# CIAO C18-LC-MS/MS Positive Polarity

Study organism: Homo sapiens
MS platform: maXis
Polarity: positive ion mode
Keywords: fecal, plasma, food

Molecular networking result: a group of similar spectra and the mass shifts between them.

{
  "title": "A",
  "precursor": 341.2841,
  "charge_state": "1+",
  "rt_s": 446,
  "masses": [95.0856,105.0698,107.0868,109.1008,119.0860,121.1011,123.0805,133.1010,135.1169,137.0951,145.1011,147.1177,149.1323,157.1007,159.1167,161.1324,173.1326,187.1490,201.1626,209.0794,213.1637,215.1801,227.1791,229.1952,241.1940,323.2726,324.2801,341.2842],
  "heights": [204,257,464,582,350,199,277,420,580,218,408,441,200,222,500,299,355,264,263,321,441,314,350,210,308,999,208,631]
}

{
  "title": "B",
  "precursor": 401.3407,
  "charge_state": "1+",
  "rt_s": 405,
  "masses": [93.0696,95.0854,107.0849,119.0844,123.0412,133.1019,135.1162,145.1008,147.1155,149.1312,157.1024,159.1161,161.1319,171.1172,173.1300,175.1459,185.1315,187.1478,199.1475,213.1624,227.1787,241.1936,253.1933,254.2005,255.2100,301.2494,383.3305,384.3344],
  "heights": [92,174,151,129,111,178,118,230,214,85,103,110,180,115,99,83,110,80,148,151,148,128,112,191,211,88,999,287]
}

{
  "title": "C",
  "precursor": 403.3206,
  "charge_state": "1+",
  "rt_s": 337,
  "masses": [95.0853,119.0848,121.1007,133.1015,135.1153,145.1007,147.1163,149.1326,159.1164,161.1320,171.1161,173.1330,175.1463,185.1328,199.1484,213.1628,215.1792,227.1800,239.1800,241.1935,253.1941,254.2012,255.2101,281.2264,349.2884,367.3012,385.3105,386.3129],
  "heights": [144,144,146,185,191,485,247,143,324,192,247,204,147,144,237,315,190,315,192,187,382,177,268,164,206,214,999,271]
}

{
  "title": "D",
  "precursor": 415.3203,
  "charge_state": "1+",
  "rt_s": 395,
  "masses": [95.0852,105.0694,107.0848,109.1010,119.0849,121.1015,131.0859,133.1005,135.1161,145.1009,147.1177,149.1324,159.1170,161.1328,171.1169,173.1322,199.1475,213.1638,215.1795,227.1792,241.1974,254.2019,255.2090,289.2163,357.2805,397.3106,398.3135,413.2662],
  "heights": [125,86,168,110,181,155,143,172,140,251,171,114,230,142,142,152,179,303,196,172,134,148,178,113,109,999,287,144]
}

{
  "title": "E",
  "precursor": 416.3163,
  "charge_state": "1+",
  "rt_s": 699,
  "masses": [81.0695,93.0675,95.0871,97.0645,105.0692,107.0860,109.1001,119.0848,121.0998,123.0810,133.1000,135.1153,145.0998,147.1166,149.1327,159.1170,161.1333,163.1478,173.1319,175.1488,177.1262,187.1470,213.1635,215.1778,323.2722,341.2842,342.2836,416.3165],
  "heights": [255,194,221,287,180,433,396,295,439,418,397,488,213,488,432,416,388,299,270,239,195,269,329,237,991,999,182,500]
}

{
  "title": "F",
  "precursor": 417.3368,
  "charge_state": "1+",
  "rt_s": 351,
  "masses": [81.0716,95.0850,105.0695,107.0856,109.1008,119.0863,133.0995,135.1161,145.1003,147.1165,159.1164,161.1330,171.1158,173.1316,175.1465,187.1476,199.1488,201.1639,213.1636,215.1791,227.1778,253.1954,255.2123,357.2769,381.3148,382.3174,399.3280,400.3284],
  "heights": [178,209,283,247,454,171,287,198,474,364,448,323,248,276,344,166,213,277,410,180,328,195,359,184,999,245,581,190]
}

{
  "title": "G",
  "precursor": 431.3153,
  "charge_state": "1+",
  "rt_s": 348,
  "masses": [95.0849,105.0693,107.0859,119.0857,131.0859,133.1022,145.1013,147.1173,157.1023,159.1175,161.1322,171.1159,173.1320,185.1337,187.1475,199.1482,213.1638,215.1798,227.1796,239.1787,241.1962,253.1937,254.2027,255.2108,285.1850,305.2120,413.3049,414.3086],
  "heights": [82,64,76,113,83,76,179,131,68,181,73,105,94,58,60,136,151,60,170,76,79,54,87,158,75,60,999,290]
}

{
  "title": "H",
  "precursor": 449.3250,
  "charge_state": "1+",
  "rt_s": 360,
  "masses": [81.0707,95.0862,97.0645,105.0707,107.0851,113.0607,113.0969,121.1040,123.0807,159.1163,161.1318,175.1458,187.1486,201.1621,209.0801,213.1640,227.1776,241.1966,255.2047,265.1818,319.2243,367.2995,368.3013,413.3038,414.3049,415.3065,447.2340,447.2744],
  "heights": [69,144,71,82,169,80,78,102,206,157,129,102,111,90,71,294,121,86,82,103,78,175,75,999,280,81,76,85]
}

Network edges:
D to G: +15.9951, +O
C to G: +27.9947, +CO
F to G: +13.9785, +O -H2
G to H: +18.0097, +H2O
B to D: +13.9796, +O -H2
A to D: +74.0362, +C3H6O2
A to E: +75.0322, +C2H5NO2

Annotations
G: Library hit: C1CC(C(C)CCCC(CO)C(=O)O)C2(C)C(O)CC3C(C(O)CC4CC(O)CCC43C)C12; C27H46O6; [M+H-2H2O]+.
D: Fragment formulas: 397.3106 C27H41O2+, 213.1638 C16H21+, 145.1009 C11H13+. Composition C27H43O3+; not identified further.
C: Fragment formulas: 213.1628 C16H21+, 159.1164 C12H15+, 145.1007 C11H13+. Level 2: C26H46O5 | [M+H-2H2O]+ | CC(CCC(O)CCO)C1CCC2C3C(O)CC4CC(O)CCC4(C)C3CC(O)C12C
F: Ion C27H45O3+, likely [M+H-2H2O]+ of C27H48O5; structure open.
H: Composition C27H45O5+; not identified further.
B: Composition C27H45O2+; not identified further.
A: Composition C24H37O+; not identified further.
E: Composition C26H42NO3+; not identified further.
